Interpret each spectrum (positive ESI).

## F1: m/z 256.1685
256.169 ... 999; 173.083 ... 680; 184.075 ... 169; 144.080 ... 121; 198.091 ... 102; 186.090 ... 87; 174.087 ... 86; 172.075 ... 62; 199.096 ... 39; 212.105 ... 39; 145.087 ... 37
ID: Composition C17H22NO+; not identified further. Likely class: Quinolines and derivatives. tR 1321 s.

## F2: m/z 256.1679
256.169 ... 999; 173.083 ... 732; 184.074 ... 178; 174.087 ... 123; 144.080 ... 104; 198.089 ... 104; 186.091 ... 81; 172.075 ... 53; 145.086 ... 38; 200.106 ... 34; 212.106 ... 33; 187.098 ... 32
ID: Main product ions: 198.089 C13H12NO+, 186.091 C12H12NO+, 184.074 C12H10NO+, 144.080 C10H10N+. 2-(2-Heptenyl)-3-methyl-4-quinolinol, C17H21NO, [M+H]+, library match (level 2). SMILES CCCCC=CCc1[nH]c2ccccc2c(=O)c1C. tR 1261 s.

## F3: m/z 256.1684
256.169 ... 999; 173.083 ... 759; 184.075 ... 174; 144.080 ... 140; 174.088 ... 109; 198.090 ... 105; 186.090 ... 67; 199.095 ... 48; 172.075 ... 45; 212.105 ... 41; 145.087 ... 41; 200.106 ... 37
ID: Fragment formulas: 198.090 C13H12NO+, 186.090 C12H12NO+, 184.075 C12H10NO+, 144.080 C10H10N+. Composition C17H22NO+; not identified further. Likely class: Quinolines and derivatives. tR 1303 s.

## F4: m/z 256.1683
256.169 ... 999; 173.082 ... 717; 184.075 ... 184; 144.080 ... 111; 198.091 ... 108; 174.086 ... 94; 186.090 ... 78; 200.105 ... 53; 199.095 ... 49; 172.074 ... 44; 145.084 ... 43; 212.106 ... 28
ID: Main product ions: 198.091 C13H12NO+, 186.090 C12H12NO+, 184.075 C12H10NO+, 144.080 C10H10N+. Composition C17H22NO+; not identified further. Likely class: Quinolines and derivatives. tR 1291 s.

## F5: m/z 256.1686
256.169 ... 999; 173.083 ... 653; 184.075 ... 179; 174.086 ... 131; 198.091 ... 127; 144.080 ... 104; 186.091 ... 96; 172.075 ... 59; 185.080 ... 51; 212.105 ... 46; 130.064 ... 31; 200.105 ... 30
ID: Fragment formulas: 198.091 C13H12NO+, 186.091 C12H12NO+, 184.075 C12H10NO+, 144.080 C10H10N+. C17H21NO, seen as [M+H]+. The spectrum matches 2-(2-Heptenyl)-3-methyl-4-quinolinol, CCCCC=CCc1[nH]c2ccccc2c(=O)c1C (MSI level 2). (Organoheterocyclic compounds / Quinolines and derivatives). tR 1306 s.

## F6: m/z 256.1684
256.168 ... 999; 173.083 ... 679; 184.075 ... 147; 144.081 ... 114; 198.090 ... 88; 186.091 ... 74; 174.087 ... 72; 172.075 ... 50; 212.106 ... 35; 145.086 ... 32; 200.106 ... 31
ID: Assigned ions: 212.106 C14H14NO+, 198.090 C13H12NO+, 186.091 C12H12NO+, 184.075 C12H10NO+, 172.075 C11H10NO+, 144.081 C10H10N+. Level 2: 2-(2-Heptenyl)-3-methyl-4-quinolinol | C17H21NO | [M+H]+ | CCCCC=CCc1[nH]c2ccccc2c(=O)c1C. (Organoheterocyclic compounds / Quinolines and derivatives). tR 1277 s.

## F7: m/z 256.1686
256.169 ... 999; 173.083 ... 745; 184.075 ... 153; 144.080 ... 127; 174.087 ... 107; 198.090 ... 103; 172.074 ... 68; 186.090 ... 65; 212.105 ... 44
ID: Main product ions: 198.090 C13H12NO+, 184.075 C12H10NO+, 144.080 C10H10N+. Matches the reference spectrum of 2-(2-Heptenyl)-3-methyl-4-quinolinol. Formula C17H21NO, ion [M+H]+, structure CCCCC=CCc1[nH]c2ccccc2c(=O)c1C. A positional isomer or stereoisomer could give the same spectrum. Compound class: Organoheterocyclic compounds / Quinolines and derivatives. tR 1351 s.

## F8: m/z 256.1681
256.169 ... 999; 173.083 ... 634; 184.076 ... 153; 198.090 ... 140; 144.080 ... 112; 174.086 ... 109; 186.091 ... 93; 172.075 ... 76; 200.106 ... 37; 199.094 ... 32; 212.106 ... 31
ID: Fragment formulas: 198.090 C13H12NO+, 184.076 C12H10NO+, 144.080 C10H10N+. [M+H]+, C17H21NO, c12ccccc1[nH]c(CC=CCCCC)c(C)c2=O, 2-(2-Heptenyl)-3-methyl-4-quinolinol [level 2]. (Organoheterocyclic compounds > Quinolines and derivatives). tR 1289 s.

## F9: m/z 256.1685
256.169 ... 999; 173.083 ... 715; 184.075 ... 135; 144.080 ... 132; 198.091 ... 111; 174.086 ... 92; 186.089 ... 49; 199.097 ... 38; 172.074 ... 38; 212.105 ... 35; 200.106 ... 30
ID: Main product ions: 198.091 C13H12NO+, 184.075 C12H10NO+, 144.080 C10H10N+. Putatively 2-(2-Heptenyl)-3-methyl-4-quinolinol (C17H21NO, [M+H]+): CCCCC=CCc1[nH]c2ccccc2c(=O)c1C. tR 1305 s.

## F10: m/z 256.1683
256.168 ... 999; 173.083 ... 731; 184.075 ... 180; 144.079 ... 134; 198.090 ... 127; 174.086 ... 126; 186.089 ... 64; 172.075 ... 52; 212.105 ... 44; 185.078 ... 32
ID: Fragment formulas: 198.090 C13H12NO+, 184.075 C12H10NO+, 144.079 C10H10N+. [M+H]+ of 2-(2-Heptenyl)-3-methyl-4-quinolinol (C17H21NO); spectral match. CCCCC=CCc1[nH]c2ccccc2c(=O)c1C. Class: Organoheterocyclic compounds / Quinolines and derivatives. tR 1260 s.

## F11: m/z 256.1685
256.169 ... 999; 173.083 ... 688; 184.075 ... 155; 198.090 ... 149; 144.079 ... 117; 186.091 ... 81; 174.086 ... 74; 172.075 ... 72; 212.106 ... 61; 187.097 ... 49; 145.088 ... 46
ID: Main product ions: 198.090 C13H12NO+, 184.075 C12H10NO+. Ion formula probably C17H22NO+. tR 1246 s.

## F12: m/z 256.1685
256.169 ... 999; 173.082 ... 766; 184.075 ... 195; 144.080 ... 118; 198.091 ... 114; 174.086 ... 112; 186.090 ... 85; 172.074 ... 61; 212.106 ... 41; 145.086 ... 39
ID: Fragments: 198.091 C13H12NO+, 184.075 C12H10NO+, 144.080 C10H10N+. Putatively 2-(2-Heptenyl)-3-methyl-4-quinolinol (C17H21NO, [M+H]+): CCCCC=CCc1[nH]c2ccccc2c(=O)c1C. tR 1348 s.

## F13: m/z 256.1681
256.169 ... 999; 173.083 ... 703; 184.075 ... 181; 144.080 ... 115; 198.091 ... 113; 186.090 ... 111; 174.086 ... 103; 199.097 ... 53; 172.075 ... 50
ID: Fragment formulas: 198.091 C13H12NO+, 186.090 C12H12NO+, 184.075 C12H10NO+, 144.080 C10H10N+. [M+H]+, C17H21NO, CCCCC=CCc1[nH]c2ccccc2c(=O)c1C, 2-(2-Heptenyl)-3-methyl-4-quinolinol [level 2] Stereochemistry is not determined. tR 1248 s.

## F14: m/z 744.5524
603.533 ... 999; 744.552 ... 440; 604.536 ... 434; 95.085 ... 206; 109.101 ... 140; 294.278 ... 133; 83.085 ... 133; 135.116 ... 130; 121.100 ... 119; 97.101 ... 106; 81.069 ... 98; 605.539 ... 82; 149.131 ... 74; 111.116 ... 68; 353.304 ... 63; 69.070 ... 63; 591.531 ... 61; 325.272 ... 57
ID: Fragment formulas: 603.533 C39H71O4+, 294.278 C19H36NO+, 135.116 C10H15+, 109.101 C8H13+, 95.085 C7H11+, 83.085 C6H11+. Lipid: PE 36:2 (C41H78NO8P, [M+H]+). tR 1261 s.

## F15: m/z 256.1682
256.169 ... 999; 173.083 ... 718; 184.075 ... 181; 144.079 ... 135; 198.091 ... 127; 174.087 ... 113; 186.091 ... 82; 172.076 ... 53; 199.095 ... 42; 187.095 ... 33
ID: Peaks explained: 198.091 C13H12NO+, 186.091 C12H12NO+, 184.075 C12H10NO+, 172.076 C11H10NO+, 144.079 C10H10N+. Composition C17H22NO+; not identified further. tR 1334 s.

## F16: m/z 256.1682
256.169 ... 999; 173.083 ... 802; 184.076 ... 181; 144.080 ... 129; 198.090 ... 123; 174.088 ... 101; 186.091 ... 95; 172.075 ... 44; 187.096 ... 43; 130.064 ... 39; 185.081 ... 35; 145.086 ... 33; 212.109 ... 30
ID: Peaks explained: 184.076 C12H10NO+, 144.080 C10H10N+. Composition C17H22NO+; not identified further. Likely class: Quinolines and derivatives. tR 1292 s.

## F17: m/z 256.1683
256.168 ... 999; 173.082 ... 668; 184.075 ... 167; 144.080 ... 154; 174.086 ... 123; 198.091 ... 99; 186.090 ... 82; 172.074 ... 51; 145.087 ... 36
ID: Peaks explained: 198.091 C13H12NO+, 184.075 C12H10NO+, 144.080 C10H10N+. 2-(2-Heptenyl)-3-methyl-4-quinolinol, C17H21NO, [M+H]+, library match (level 2). SMILES CCCCC=CCc1[nH]c2ccccc2c(=O)c1C. Compound class: Quinolines and derivatives. tR 1320 s.

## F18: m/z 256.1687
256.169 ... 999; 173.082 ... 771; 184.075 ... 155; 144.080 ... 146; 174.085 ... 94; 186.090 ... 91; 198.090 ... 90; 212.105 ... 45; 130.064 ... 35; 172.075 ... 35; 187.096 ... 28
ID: Assigned ions: 186.090 C12H12NO+, 184.075 C12H10NO+, 144.080 C10H10N+. Neutral formula C17H21NO ([M+H]+); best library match 2-(2-Heptenyl)-3-methyl-4-quinolinol, SMILES CCCCC=CCc1[nH]c2ccccc2c(=O)c1C. Class: Quinolines and derivatives. tR 1318 s.

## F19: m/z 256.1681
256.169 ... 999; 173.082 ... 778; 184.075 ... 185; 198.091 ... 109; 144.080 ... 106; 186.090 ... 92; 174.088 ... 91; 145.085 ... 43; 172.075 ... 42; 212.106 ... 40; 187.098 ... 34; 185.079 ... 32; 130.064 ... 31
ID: Main product ions: 212.106 C14H14NO+, 198.091 C13H12NO+, 186.090 C12H12NO+, 184.075 C12H10NO+, 172.075 C11H10NO+, 144.080 C10H10N+. Neutral formula C17H21NO ([M+H]+); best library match 2-(2-Heptenyl)-3-methyl-4-quinolinol, SMILES CCCCC=CCc1[nH]c2ccccc2c(=O)c1C. Class: Quinolines and derivatives. tR 1337 s.

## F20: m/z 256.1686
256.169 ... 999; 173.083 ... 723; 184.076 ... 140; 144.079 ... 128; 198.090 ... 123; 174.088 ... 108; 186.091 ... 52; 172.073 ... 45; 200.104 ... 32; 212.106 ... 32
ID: Assigned ions: 198.090 C13H12NO+, 184.076 C12H10NO+, 144.079 C10H10N+. Composition C17H22NO+; not identified further. Likely class: Quinolines and derivatives. tR 1278 s.

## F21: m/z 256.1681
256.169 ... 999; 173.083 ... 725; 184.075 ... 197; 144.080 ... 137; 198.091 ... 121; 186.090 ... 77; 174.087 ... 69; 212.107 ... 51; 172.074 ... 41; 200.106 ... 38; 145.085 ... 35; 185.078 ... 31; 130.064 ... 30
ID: Main product ions: 212.107 C14H14NO+, 198.091 C13H12NO+, 186.090 C12H12NO+, 184.075 C12H10NO+, 172.074 C11H10NO+, 144.080 C10H10N+. Level 2: 2-(2-Heptenyl)-3-methyl-4-quinolinol | C17H21NO | [M+H]+ | CCCCC=CCc1[nH]c2ccccc2c(=O)c1C. Class: Organoheterocyclic compounds / Quinolines and derivatives. tR 1275 s.

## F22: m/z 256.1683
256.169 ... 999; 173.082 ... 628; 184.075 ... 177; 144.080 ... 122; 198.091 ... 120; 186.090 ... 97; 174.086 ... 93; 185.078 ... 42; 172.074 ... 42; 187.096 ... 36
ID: Composition C17H22NO+; not identified further. Likely class: Quinolines and derivatives. tR 1350 s.

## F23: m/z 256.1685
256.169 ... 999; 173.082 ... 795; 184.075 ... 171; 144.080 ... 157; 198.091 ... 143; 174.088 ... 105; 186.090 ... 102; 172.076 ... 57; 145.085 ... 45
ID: Peaks explained: 184.075 C12H10NO+, 144.080 C10H10N+. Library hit: 2-(2-Heptenyl)-3-methyl-4-quinolinol; C17H21NO; [M+H]+; CCCCC=CCc1[nH]c2ccccc2c(=O)c1C. Class: Organoheterocyclic compounds > Quinolines and derivatives. tR 1336 s.

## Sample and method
Source: Burkholderia
Instrument: impact
Time: 24 h
Extract: solid-phase extraction
Medium: LB
Data set: Burkholderia trimethoprim LB
